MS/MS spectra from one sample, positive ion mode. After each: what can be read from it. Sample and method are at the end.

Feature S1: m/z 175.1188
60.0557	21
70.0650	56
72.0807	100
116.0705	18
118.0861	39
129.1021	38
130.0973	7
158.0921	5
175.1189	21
Ion formula C6H15N4O2+; adduct and structure open. Likely class: Carboxylic acids and derivatives. RT 1.1 min.
Assigned peaks: 70.0650 C4H8N+ | 72.0807 C4H10N+ | 116.0705 C5H10NO2+ (loss of CH5N3) | 118.0861 C5H12NO2+ (loss of CH3N3) | 130.0973 C5H12N3O+ (loss of CH3NO) | 158.0921 C6H12N3O2+ (loss of NH3) | 175.1189 C6H15N4O2+ (precursor)

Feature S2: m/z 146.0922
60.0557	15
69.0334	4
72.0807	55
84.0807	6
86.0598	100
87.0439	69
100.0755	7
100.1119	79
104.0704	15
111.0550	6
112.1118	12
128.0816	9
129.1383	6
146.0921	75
C5H12N3O2+; most likely C5H11N3O2 as [M+H]+. No structure assigned. Likely class: Carboxylic acids and derivatives. RT 1.1 min.
Candidates for C5H11N3O2 [M+H]+, with the chance of each: 4-guanidinobutanoic acid, NC(N)=NCCCC(=O)O: 30% | 4-(hydrazinylmethylideneamino)butanoic acid, NN=CNCCCC(=O)O: 18% | other: 52%
Assigned peaks: 69.0334 C4H5O+ (loss of CH7N3O) | 72.0807 C4H10N+ (loss of CH2N2O2) | 86.0598 C4H8NO+ (loss of CH4N2O) | 87.0439 C4H7O2+ (loss of CH5N3) | 104.0704 C4H10NO2+ (loss of CH2N2) | 111.0550 C5H7N2O+ (loss of H2O + NH3) | 128.0816 C5H10N3O+ (loss of H2O) | 146.0921 C5H12N3O2+ (precursor)

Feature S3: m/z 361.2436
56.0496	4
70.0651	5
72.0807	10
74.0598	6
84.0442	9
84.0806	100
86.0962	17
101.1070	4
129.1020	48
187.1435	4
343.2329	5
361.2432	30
C16H33N4O5+; most likely C16H32N4O5 as [M+H]+. No structure assigned. Likely class: Polypeptides. RT 1.2 min.
Candidates for C16H32N4O5 [M+H]+, with the chance of each: Thr-Lys-Leu, CC(C)CC(NC(=O)C(CCCCN)NC(=O)C(N)C(C)O)C(=O)O: 27% | Thr-Lys-Ile, CCC(C)C(NC(=O)C(CCCCN)NC(=O)C(N)C(C)O)C(=O)O: 5% | other: 68%
Assigned peaks: 56.0496 C3H6N+ | 70.0651 C4H8N+ | 72.0807 C4H10N+ | 74.0598 C3H8NO+ | 84.0442 C4H6NO+ | 84.0806 C5H10N+ | 86.0962 C5H12N+ | 101.1070 C5H13N2+ | 129.1020 C6H13N2O+ | 187.1435 C9H19N2O2+ | 343.2329 C16H31N4O4+ (loss of H2O) | 361.2432 C16H33N4O5+ (precursor)

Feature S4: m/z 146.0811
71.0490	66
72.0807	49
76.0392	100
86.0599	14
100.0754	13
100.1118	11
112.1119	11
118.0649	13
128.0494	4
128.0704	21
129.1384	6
Ion formula C6H12NO3+; adduct and structure open. Likely class: Carboxylic acids and derivatives. RT 1.6 min.
Assigned peaks: 71.0490 C4H7O+ (loss of C2H5NO2) | 72.0807 C4H10N+ (loss of C2H2O3) | 76.0392 C2H6NO2+ (loss of C4H6O) | 86.0599 C4H8NO+ (loss of C2H4O2) | 100.0754 C5H10NO+ (loss of CH2O2) | 128.0704 C6H10NO2+ (loss of H2O)

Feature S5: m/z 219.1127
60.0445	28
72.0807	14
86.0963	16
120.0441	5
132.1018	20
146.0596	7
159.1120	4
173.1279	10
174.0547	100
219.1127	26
Tentative composition C12H15N2O2+. This ion alone may not settle the call. RT 3.0 min.
Assigned peaks: 60.0445 C2H6NO+ | 72.0807 C4H10N+ | 120.0441 C7H6NO+ (loss of C5H9NO) | 146.0596 C9H8NO+ (loss of C3H7NO) | 174.0547 C10H8NO2+ (loss of C2H7N) | 219.1127 C12H15N2O2+ (precursor)

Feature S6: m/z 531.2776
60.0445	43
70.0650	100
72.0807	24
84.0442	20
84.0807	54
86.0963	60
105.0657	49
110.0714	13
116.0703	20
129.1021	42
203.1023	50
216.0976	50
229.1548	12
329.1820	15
C22H39N6O9+; most likely C22H38N6O9 as [M+H]+. No structure assigned. Likely class: Polypeptides. RT 3.4 min.
Assigned peaks: 60.0445 C2H6NO+ | 70.0650 C4H8N+ | 72.0807 C4H10N+ | 84.0442 C4H6NO+ | 84.0807 C5H10N+ | 86.0963 C5H12N+ | 105.0657 C3H9N2O2+ | 110.0714 C5H8N3+ | 116.0703 C5H10NO2+ | 129.1021 C6H13N2O+ | 203.1023 C8H15N2O4+ | 216.0976 C8H14N3O4+ | 229.1548 C11H21N2O3+ | 329.1820 C14H25N4O5+

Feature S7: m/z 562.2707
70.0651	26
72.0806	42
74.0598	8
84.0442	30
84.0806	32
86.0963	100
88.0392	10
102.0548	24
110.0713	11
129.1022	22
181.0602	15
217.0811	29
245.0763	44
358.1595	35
C23H40N5O11+; most likely C23H39N5O11 as [M+H]+. No structure assigned. RT 3.5 min.
Assigned peaks: 70.0651 C4H8N+ | 72.0806 C4H10N+ | 74.0598 C3H8NO+ | 84.0442 C4H6NO+ | 84.0806 C5H10N+ | 86.0963 C5H12N+ | 88.0392 C3H6NO2+ | 102.0548 C4H8NO2+ | 110.0713 C5H8N3+ | 129.1022 C6H13N2O+ | 181.0602 C8H9N2O3+ | 217.0811 C8H13N2O5+ | 245.0763 C9H13N2O6+ | 358.1595 C15H24N3O7+

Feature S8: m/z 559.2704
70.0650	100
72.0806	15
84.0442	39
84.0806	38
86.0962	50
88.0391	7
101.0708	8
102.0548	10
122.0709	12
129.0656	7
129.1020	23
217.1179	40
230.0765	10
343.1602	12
C23H39N6O10+; most likely C23H38N6O10 as [M+H]+. No structure assigned. RT 3.6 min.
Assigned peaks: 70.0650 C4H8N+ | 72.0806 C4H10N+ | 84.0442 C4H6NO+ | 84.0806 C5H10N+ | 86.0962 C5H12N+ | 88.0391 C3H6NO2+ | 101.0708 C4H9N2O+ | 102.0548 C4H8NO2+ | 122.0709 C6H8N3+ | 129.0656 C5H9N2O2+ | 129.1020 C6H13N2O+ | 217.1179 C9H17N2O4+ | 230.0765 C8H12N3O5+

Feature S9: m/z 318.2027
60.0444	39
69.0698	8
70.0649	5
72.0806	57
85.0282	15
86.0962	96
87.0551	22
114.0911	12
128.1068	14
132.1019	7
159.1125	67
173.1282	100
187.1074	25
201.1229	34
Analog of Ser-Ile (CCC(C)C(NC(=O)C(N)CO)C(=O)O); mass difference +99.0684, +C5H9NO. 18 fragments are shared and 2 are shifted. Likely C14H27N3O5, observed as [M+H]+. The formula is firmer than the structure. RT 3.7 min.
Assigned peaks: 60.0444 C2H6NO+ | 69.0698 C5H9+ | 70.0649 C4H8N+ | 72.0806 C4H10N+ | 86.0962 C5H12N+ | 87.0551 C3H7N2O+ | 128.1068 C7H14NO+ | 132.1019 C6H14NO2+ | 159.1125 C7H15N2O2+ | 173.1282 C8H17N2O2+ | 187.1074 C8H15N2O3+ | 201.1229 C9H17N2O3+

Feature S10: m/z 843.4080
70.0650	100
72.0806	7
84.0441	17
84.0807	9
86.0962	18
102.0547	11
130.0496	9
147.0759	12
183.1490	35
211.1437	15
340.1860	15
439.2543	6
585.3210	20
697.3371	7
C36H59N8O15+; most likely C36H58N8O15 as [M+H]+. No structure assigned. RT 3.9 min.
Assigned peaks: 70.0650 C4H8N+ | 72.0806 C4H10N+ | 84.0441 C4H6NO+ | 84.0807 C5H10N+ | 86.0962 C5H12N+ | 102.0547 C4H8NO2+ | 130.0496 C5H8NO3+ | 147.0759 C5H11N2O3+ | 183.1490 C10H19N2O+ | 211.1437 C11H19N2O2+ | 340.1860 C16H26N3O5+

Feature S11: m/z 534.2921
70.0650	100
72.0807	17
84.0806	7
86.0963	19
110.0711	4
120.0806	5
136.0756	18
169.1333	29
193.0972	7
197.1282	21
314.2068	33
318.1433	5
C26H40N5O7+; most likely C26H39N5O7 as [M+H]+. No structure assigned. RT 4.1 min.
Candidates for C26H39N5O7 [M+H]+, with the chance of each: CC(C)C(NC(=O)C(NC(=O)C1CCCN1C(=O)C(Cc1ccc(O)cc1)NC(=O)CN)C(C)C)C(=O)O (in silico): 19% | other: 81%
Assigned peaks: 70.0650 C4H8N+ | 72.0807 C4H10N+ | 84.0806 C5H10N+ | 86.0963 C5H12N+ | 110.0711 C5H8N3+ | 120.0806 C8H10N+ | 136.0756 C8H10NO+ | 169.1333 C9H17N2O+ | 193.0972 C10H13N2O2+ | 197.1282 C10H17N2O2+ | 314.2068 C15H28N3O4+ | 318.1433 C16H20N3O4+

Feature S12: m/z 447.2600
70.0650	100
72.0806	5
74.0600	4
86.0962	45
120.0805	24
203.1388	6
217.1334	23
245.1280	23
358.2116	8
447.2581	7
C23H35N4O5+; most likely C23H34N4O5 as [M+H]+. No structure assigned. Likely class: Polypeptides. RT 4.3 min.
Candidates for C23H34N4O5 [M+H]+, with the chance of each: CC(C)CC(NC(=O)C(Cc1ccccc1)NC(=O)C1CCCN1)C(=O)NC(C)C(=O)O (in silico): 8% | CCC(C)C(NC(=O)C(Cc1ccccc1)NC(=O)C1CCCN1)C(=O)NC(C)C(=O)O (in silico): 7% | other: 85%
Assigned peaks: 70.0650 C4H8N+ | 72.0806 C4H10N+ | 74.0600 C3H8NO+ | 86.0962 C5H12N+ | 120.0805 C8H10N+ | 203.1388 C9H19N2O3+ | 217.1334 C13H17N2O+ | 245.1280 C14H17N2O2+ | 358.2116 C20H28N3O3+ (loss of C3H7NO2) | 447.2581 C23H35N4O5+ (precursor)

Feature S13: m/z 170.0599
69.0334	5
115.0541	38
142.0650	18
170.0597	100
Ion formula C11H8NO+; adduct and structure open. RT 4.4 min.
Candidates, with the chance of each: 2H-indeno[1,2-c]pyrrol-4-one, O=C1c2ccccc2-c2c[nH]cc21 as [M+H]+: 6% | Indoleacrylic acid, O=C(O)C=Cc1c[nH]c2ccccc12 as [M+H-H2O]+: 5% | other: 89%
Assigned peaks: 115.0541 C9H7+ (loss of C2HNO) | 142.0650 C10H8N+ (loss of CO) | 170.0597 C11H8NO+ (precursor)

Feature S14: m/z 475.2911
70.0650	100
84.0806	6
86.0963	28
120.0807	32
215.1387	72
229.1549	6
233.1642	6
Ion formula C25H39N4O5+; adduct and structure open. Likely class: Polypeptides. RT 4.5 min.
Assigned peaks: 70.0650 C4H8N+ | 84.0806 C5H10N+ | 86.0963 C5H12N+ | 120.0807 C8H10N+ | 215.1387 C10H19N2O3+ | 229.1549 C11H21N2O3+ | 233.1642 C14H21N2O+

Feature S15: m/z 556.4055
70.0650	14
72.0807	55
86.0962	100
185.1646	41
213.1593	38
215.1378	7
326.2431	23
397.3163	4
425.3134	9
C28H54N5O6+; most likely C28H53N5O6 as [M+H]+. No structure assigned. RT 4.8 min.
Assigned peaks: 70.0650 C4H8N+ | 72.0807 C4H10N+ | 86.0962 C5H12N+ | 185.1646 C10H21N2O+ | 213.1593 C11H21N2O2+ | 215.1378 C10H19N2O3+ | 326.2431 C17H32N3O3+ | 397.3163 C21H41N4O3+

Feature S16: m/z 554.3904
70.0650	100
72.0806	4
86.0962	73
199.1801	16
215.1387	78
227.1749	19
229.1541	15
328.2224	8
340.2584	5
C28H52N5O6+; most likely C28H51N5O6 as [M+H]+. No structure assigned. Likely class: Polypeptides. RT 4.8 min.
Assigned peaks: 70.0650 C4H8N+ | 72.0806 C4H10N+ | 86.0962 C5H12N+ | 199.1801 C11H23N2O+ | 215.1387 C10H19N2O3+ | 227.1749 C12H23N2O2+ | 229.1541 C11H21N2O3+ | 328.2224 C16H30N3O4+ | 340.2584 C18H34N3O3+

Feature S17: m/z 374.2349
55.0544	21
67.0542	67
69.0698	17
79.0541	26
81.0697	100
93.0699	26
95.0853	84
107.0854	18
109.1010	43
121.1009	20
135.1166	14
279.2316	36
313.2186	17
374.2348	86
Best formula C19H35NO4S as [M+H]+; not identified further. RT 4.9 min.
Assigned peaks: 55.0544 C4H7+ | 67.0542 C5H7+ | 69.0698 C5H9+ | 79.0541 C6H7+ | 81.0697 C6H9+ | 93.0699 C7H9+ | 95.0853 C7H11+ | 107.0854 C8H11+ | 109.1010 C8H13+ | 121.1009 C9H13+ | 135.1166 C10H15+ | 279.2316 C18H31O2+ (loss of CH5NO2S) | 313.2186 C18H33O2S+ (loss of CH3NO2) | 374.2348 C19H36NO4S+ (precursor)

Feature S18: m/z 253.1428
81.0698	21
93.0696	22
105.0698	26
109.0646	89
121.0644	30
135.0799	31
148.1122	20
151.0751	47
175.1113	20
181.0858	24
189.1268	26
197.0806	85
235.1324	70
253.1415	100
No annotation. RT 4.9 min.

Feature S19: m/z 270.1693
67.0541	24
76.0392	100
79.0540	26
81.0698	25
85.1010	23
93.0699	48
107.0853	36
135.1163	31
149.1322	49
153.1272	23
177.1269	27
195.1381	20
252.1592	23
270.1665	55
Unassigned. RT 5.1 min.

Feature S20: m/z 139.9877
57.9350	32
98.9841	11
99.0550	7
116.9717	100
Not annotated. RT 5.8 min.

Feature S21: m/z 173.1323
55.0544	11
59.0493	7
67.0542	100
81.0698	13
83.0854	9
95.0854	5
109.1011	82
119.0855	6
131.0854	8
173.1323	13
Ion formula C13H17+; adduct and structure open. RT 6.1 min.
Assigned peaks: 55.0544 C4H7+ | 67.0542 C5H7+ | 81.0698 C6H9+ (loss of C7H8) | 83.0854 C6H11+ (loss of C7H6) | 95.0854 C7H11+ (loss of C6H6) | 109.1011 C8H13+ (loss of C5H4) | 119.0855 C9H11+ (loss of C4H6) | 131.0854 C10H11+ (loss of C3H6) | 173.1323 C13H17+ (precursor)

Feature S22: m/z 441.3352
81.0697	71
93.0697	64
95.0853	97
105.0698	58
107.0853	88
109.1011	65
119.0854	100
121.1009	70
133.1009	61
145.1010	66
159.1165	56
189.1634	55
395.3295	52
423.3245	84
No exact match. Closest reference: Asiatic Acid, CC1CCC2(C(=O)O)CCC3(C)C(=CCC4C5(C)CC(O)C(O)C(C)(CO)C5CCC43C)C2C1C ([M+H-H2O]+ 471.3469), shifted by -30.0106 (-CH2O). (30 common, 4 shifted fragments) Ion formula C29H45O3+. The formula is firmer than the structure. RT 6.5 min.
Assigned peaks: 81.0697 C6H9+ | 93.0697 C7H9+ | 95.0853 C7H11+ | 105.0698 C8H9+ | 107.0853 C8H11+ | 109.1011 C8H13+ | 119.0854 C9H11+ | 121.1009 C9H13+ | 133.1009 C10H13+ | 145.1010 C11H13+ | 159.1165 C12H15+ | 189.1634 C14H21+ | 395.3295 C28H43O+ (loss of CH2O2) | 423.3245 C29H43O2+ (loss of H2O)

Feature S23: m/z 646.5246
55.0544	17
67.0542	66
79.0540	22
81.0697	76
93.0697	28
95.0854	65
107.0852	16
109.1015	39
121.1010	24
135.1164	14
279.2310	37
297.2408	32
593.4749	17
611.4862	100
C36H72NO8+; most likely C36H68O8 as [M+NH4]+. No structure assigned. Likely class: Fatty Acyls. RT 7.0 min.
Assigned peaks: 55.0544 C4H7+ | 67.0542 C5H7+ | 79.0540 C6H7+ | 81.0697 C6H9+ | 93.0697 C7H9+ | 95.0854 C7H11+ | 107.0852 C8H11+ | 109.1015 C8H13+ | 121.1010 C9H13+ | 135.1164 C10H15+ | 279.2310 C18H31O2+ | 297.2408 C18H33O3+ | 593.4749 C36H65O6+ (loss of 2 H2O + NH3) | 611.4862 C36H67O7+ (loss of H2O + NH3)

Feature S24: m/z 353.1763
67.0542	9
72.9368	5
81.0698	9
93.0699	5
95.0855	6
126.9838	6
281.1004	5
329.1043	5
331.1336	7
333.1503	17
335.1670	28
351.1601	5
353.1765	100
Formula only (level 4): C20H21FN4O, [M+H]+. RT 7.1 min.
Assigned peaks: 67.0542 C5H7+ | 81.0698 C6H9+ | 95.0855 C7H11+ | 335.1670 C20H20FN4+ (loss of H2O) | 353.1765 C20H22FN4O+ (precursor)

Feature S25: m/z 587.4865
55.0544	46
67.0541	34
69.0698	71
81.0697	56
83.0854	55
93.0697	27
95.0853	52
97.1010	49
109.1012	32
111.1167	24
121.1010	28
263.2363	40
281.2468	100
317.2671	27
Tentative composition C34H67O7+. Likely class: Fatty Acyls. RT 7.3 min.
Assigned peaks: 55.0544 C4H7+ | 67.0541 C5H7+ | 69.0698 C5H9+ | 81.0697 C6H9+ | 83.0854 C6H11+ | 93.0697 C7H9+ | 95.0853 C7H11+ | 97.1010 C7H13+ | 109.1012 C8H13+ | 111.1167 C8H15+ | 121.1010 C9H13+ | 263.2363 C18H31O+ | 281.2468 C18H33O2+ | 317.2671 C18H37O4+

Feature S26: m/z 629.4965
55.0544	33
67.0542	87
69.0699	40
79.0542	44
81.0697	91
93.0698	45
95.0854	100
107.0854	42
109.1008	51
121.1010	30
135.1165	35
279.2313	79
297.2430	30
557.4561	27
Ion formula C36H69O8+; adduct and structure open. RT 7.5 min.
Assigned peaks: 55.0544 C4H7+ | 67.0542 C5H7+ | 69.0699 C5H9+ | 79.0542 C6H7+ | 81.0697 C6H9+ | 93.0698 C7H9+ | 95.0854 C7H11+ | 107.0854 C8H11+ | 109.1008 C8H13+ | 121.1010 C9H13+ | 135.1165 C10H15+ | 279.2313 C18H31O2+ | 297.2430 C18H33O3+ | 557.4561 C36H61O4+ (loss of H8O4)

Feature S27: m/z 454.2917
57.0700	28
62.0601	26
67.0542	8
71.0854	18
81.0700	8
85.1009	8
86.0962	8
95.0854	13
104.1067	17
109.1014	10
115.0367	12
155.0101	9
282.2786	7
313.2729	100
Ion formula C21H45NO7P+; adduct and structure open. Likely class: Glycerophospholipids. RT 7.8 min.
Assigned peaks: 57.0700 C4H9+ | 62.0601 C2H8NO+ | 67.0542 C5H7+ | 71.0854 C5H11+ | 81.0700 C6H9+ | 85.1009 C6H13+ | 86.0962 C5H12N+ | 95.0854 C7H11+ | 104.1067 C5H14NO+ | 109.1014 C8H13+ | 155.0101 C3H8O5P+ | 282.2786 C18H36NO+ | 313.2729 C19H37O3+

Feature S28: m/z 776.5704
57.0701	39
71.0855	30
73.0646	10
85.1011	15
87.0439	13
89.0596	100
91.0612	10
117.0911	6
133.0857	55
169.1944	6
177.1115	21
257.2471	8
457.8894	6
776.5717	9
C38H82NO14+; most likely C38H78O14 as [M+NH4]+. No structure assigned. Likely class: Organooxygen compounds. RT 7.9 min.
Candidates for C38H78O14 [M+NH4]+, with the chance of each: CCCCCCCCCCCCOCCOCCOCCOCCOCCOCCOCCOCCOCCOCCOCCOCCOCCO: 47% | other: 53%
Assigned peaks: 57.0701 C4H9+ | 71.0855 C5H11+ | 73.0646 C4H9O+ | 85.1011 C6H13+ | 87.0439 C4H7O2+ | 89.0596 C4H9O2+ | 117.0911 C6H13O2+ | 133.0857 C6H13O3+ | 169.1944 C12H25+ | 177.1115 C8H17O4+ | 257.2471 C16H33O2+ | 776.5717 C38H82NO14+ (precursor)

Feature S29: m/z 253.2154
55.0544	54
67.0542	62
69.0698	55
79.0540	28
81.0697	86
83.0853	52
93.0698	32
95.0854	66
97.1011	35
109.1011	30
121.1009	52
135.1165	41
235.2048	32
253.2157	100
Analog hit: FA 18:2;O | [M+H]+ | delta -44.0262 | -C2H4O. (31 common, 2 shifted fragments) Ion C16H29O2+, neutral C16H28O2. Treat the relationship as a lead only. RT 8.4 min.
Assigned peaks: 55.0544 C4H7+ | 67.0542 C5H7+ | 69.0698 C5H9+ | 79.0540 C6H7+ | 81.0697 C6H9+ | 83.0853 C6H11+ | 93.0698 C7H9+ | 95.0854 C7H11+ | 97.1011 C7H13+ | 109.1011 C8H13+ | 121.1009 C9H13+ | 135.1165 C10H15+ | 235.2048 C16H27O+ (loss of H2O) | 253.2157 C16H29O2+ (precursor)

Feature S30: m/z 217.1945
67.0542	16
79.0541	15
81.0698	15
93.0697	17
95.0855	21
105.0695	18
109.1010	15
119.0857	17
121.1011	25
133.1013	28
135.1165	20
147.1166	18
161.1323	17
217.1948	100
Ion formula C16H25+; adduct and structure open. RT 8.4 min.
Assigned peaks: 67.0542 C5H7+ | 79.0541 C6H7+ | 81.0698 C6H9+ | 93.0697 C7H9+ | 95.0855 C7H11+ | 105.0695 C8H9+ | 109.1010 C8H13+ | 119.0857 C9H11+ (loss of C7H14) | 121.1011 C9H13+ (loss of C7H12) | 133.1013 C10H13+ (loss of C6H12) | 135.1165 C10H15+ (loss of C6H10) | 147.1166 C11H15+ (loss of C5H10) | 161.1323 C12H17+ (loss of C4H8) | 217.1948 C16H25+ (precursor)

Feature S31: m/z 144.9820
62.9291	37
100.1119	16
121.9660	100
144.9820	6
Unknown. RT 8.7 min.

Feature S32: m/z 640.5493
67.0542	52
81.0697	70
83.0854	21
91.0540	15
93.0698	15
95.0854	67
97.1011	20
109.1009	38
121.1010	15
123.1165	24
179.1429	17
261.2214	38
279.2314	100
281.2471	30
Tentative composition C38H74NO6+. RT 8.7 min.
Candidates for C38H70O6 [M+NH4]+, with the chance of each: CCCCCCC(O)CC=CCCCCCCCC(=O)OCCOC(=O)CCCCCCCC=CCC(O)CCCCCC: 23% | CCCCCCCCC1OC1CCCCCCCC(=O)OCCOC(=O)CCCCCCCC1OC1CCCCCCCC: 7% | other: 70%
Assigned peaks: 67.0542 C5H7+ | 81.0697 C6H9+ | 83.0854 C6H11+ | 91.0540 C7H7+ | 93.0698 C7H9+ | 95.0854 C7H11+ | 97.1011 C7H13+ | 109.1009 C8H13+ | 121.1010 C9H13+ | 123.1165 C9H15+ | 179.1429 C12H19O+ | 261.2214 C18H29O+ | 279.2314 C18H31O2+ | 281.2471 C18H33O2+

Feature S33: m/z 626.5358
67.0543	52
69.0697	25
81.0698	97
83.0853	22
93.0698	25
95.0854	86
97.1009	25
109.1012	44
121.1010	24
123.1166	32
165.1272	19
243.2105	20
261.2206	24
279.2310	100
C37H72NO6+; most likely C37H68O6 as [M+NH4]+. No structure assigned. RT 8.7 min.
Candidates for C37H68O6 [M+NH4]+, with the chance of each: CCCCCCC(O)CC=CCCCCCCCC(=O)OCOC(=O)CCCCCCCC=CCC(O)CCCCCC: 9% | CCCCCC=CCC(O)CCCCCCCCC(=O)OCOC(=O)CCCCCCCCC(O)CC=CCCCCC: 5% | other: 86%
Assigned peaks: 67.0543 C5H7+ | 69.0697 C5H9+ | 81.0698 C6H9+ | 83.0853 C6H11+ | 93.0698 C7H9+ | 95.0854 C7H11+ | 97.1009 C7H13+ | 109.1012 C8H13+ | 121.1010 C9H13+ | 123.1166 C9H15+ | 165.1272 C11H17O+ | 243.2105 C18H27+ | 261.2206 C18H29O+ | 279.2310 C18H31O2+

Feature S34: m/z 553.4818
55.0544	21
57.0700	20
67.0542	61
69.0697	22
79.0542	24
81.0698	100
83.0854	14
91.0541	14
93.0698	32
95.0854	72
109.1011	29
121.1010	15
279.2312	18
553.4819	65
Ion formula C34H65O5+; adduct and structure open. RT 9.2 min.
Assigned peaks: 55.0544 C4H7+ | 57.0700 C4H9+ | 67.0542 C5H7+ | 69.0697 C5H9+ | 79.0542 C6H7+ | 81.0698 C6H9+ | 83.0854 C6H11+ | 91.0541 C7H7+ | 93.0698 C7H9+ | 95.0854 C7H11+ | 109.1011 C8H13+ | 121.1010 C9H13+ | 279.2312 C18H31O2+ | 553.4819 C34H65O5+ (precursor)

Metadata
Source: Mus musculus
Mass spectrometer: Q Exactive
Run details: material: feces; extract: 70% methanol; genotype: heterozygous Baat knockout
Title: BAAT knockout mouse metabolome
